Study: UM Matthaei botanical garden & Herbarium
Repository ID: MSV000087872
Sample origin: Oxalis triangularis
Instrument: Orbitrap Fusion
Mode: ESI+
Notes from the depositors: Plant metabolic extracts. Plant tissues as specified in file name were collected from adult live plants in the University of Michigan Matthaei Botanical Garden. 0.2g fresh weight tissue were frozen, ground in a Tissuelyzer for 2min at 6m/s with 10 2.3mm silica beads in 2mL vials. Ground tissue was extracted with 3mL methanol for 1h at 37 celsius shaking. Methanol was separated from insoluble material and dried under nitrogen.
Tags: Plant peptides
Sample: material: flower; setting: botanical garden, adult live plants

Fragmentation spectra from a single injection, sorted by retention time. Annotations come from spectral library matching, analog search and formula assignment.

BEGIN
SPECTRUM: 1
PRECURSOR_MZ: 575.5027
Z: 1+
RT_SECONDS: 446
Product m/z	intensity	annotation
575.5021	100	precursor
263.2370	8	C18H31O+
239.2363	8	C16H31O+
161.1328	4	C12H17+
137.1323	5	C10H17+
135.1167	5	C10H15+
123.1167	15	C9H15+
121.1008	6	C9H13+
109.1014	25	C8H13+
107.0862	5	C8H11+
97.1015	12	C7H13+
95.0859	36	C7H11+
93.0702	6	C7H9+
85.1015	15	C6H13+
83.0860	19	C6H11+
81.0704	38	C6H9+
79.0546	6	C6H7+
71.0862	24	C5H11+
69.0704	16	C5H9+
67.0549	21	C5H7+
57.0706	22	C4H9+
55.0550	6	C4H7+
END
C37H67O4+; most likely C37H68O5 as [M+H-H2O]+. No structure assigned.

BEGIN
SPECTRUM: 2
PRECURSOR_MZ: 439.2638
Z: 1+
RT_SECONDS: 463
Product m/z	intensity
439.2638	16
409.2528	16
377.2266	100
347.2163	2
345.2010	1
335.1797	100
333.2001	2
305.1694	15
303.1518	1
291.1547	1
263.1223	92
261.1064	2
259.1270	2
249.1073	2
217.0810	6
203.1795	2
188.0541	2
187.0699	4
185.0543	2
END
Unassigned.

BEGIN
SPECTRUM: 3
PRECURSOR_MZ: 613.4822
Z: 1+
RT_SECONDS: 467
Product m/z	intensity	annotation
613.4813	100	precursor
595.4688	16
551.3516	7
521.4335	6	C36H57O2+ (C3H8O3 lost)
337.2738	13	C21H37O3+
335.2570	19	C21H35O3+
333.2410	7	C21H33O3+
261.2213	15	C18H29O+
259.2054	10	C18H27O+
149.1326	9	C11H17+
147.1169	7	C11H15+
135.1168	10	C10H15+
133.1014	9	C10H13+
123.1170	10	C9H15+
121.1013	10	C9H13+
119.0859	8	C9H11+
109.1014	17	C8H13+
107.0858	8	C8H11+
95.0858	19	C7H11+
93.0702	6	C7H9+
81.0703	13	C6H9+
67.0550	7	C5H7+
END
C39H65O5+; most likely C39H64O5 as [M+H]+. No structure assigned. Class: Glycerolipids.

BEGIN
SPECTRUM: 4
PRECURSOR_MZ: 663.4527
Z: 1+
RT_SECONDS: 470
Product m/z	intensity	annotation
663.4539	7	precursor
607.3906	27	C38H56O4P+ (C4H8 lost)
551.3278	55	C34H48O4P+
522.4222	4
495.2650	100	C30H40O4P+
439.2027	25	C26H32O4P+
383.1403	5	C22H24O4P+
57.0706	4
END
Putatively Tris(2,4-di-tert-butylphenyl)phosphate (C42H63O4P, [M+H]+): CC(C)(C)c1ccc(OP(=O)(Oc2ccc(C(C)(C)C)cc2C(C)(C)C)Oc2ccc(C(C)(C)C)cc2C(C)(C)C)c(C(C)(C)C)c1

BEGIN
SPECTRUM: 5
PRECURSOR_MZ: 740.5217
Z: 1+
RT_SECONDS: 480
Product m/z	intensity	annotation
599.5023	100	C39H67O4+
337.2724	4	C21H37O3+
319.2644	2
306.2794	4
263.2361	7	C18H31O+
245.2272	2
175.1487	2
161.1330	2
147.1172	2
137.1328	2
135.1168	4	C10H15+
133.1014	2
123.1170	5	C9H15+
121.1014	3
109.1015	7	C8H13+
107.0863	2
95.0859	12	C7H11+
93.0707	3
83.0862	3
81.0703	14	C6H9+
69.0707	4
67.0548	7	C5H7+
END
PE 36:4, C41H74NO8P, [M+H]+; phosphatidylethanolamine by its class-specific fragments.

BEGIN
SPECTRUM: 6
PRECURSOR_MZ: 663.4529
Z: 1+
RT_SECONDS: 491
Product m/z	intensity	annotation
663.4543	9	precursor
660.6584	2
607.3895	32	C38H56O4P+ (C4H8 lost)
603.0092	2
551.4128	3
551.3276	60	C34H48O4P+
495.2649	100	C30H40O4P+
439.2033	26	C26H32O4P+
415.9292	1
383.1411	4	C22H24O4P+
275.2504	1
167.0648	1
146.8086	1
136.0009	1
100.0159	1
75.0097	1
67.9750	1
66.0605	1
57.0705	5
END
Neutral formula C42H63O4P ([M+H]+); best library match Tris(2,4-di-tert-butylphenyl)phosphate, SMILES CC(C)(C)c1ccc(OP(=O)(Oc2ccc(C(C)(C)C)cc2C(C)(C)C)Oc2ccc(C(C)(C)C)cc2C(C)(C)C)c(C(C)(C)C)c1.

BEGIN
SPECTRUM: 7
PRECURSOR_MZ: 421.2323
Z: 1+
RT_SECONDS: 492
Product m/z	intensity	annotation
421.2320	100	precursor
368.9331	1
331.6948	1
321.1433	27	C12H27NaO6P+
221.0547	8	C6H15NaO5P+
203.0441	5	C6H13NaO4P+
174.9887	1
146.9816	18	C2H5NaO4P+
141.0885	1
138.0560	1
END
C18H39NaO7P+; most likely C18H39O7P as [M+Na]+. No structure assigned.
Possible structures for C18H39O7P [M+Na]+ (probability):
  Tri(butoxyethyl)phosphate, CCCCOCCOP(=O)(OCCOCCCC)OCCOCCCC: 17%
  something else: 83%

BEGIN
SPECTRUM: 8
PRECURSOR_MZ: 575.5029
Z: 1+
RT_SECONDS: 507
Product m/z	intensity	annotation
575.5026	100	precursor
263.2365	6	C18H31O+
239.2366	5	C16H31O+
163.1479	5	C12H19+
137.1327	6	C10H17+
135.1164	5	C10H15+
133.1007	4	C10H13+
123.1167	15	C9H15+
121.1014	9	C9H13+
109.1014	22	C8H13+
107.0858	5	C8H11+
97.1015	12	C7H13+
95.0859	40	C7H11+
93.0703	8	C7H9+
85.1015	14	C6H13+
83.0862	19	C6H11+
81.0704	40	C6H9+
71.0860	22	C5H11+
69.0704	12	C5H9+
67.0549	16	C5H7+
57.0707	28	C4H9+
55.0550	4	C4H7+
END
C37H67O4+; most likely C37H68O5 as [M+H-H2O]+. No structure assigned.
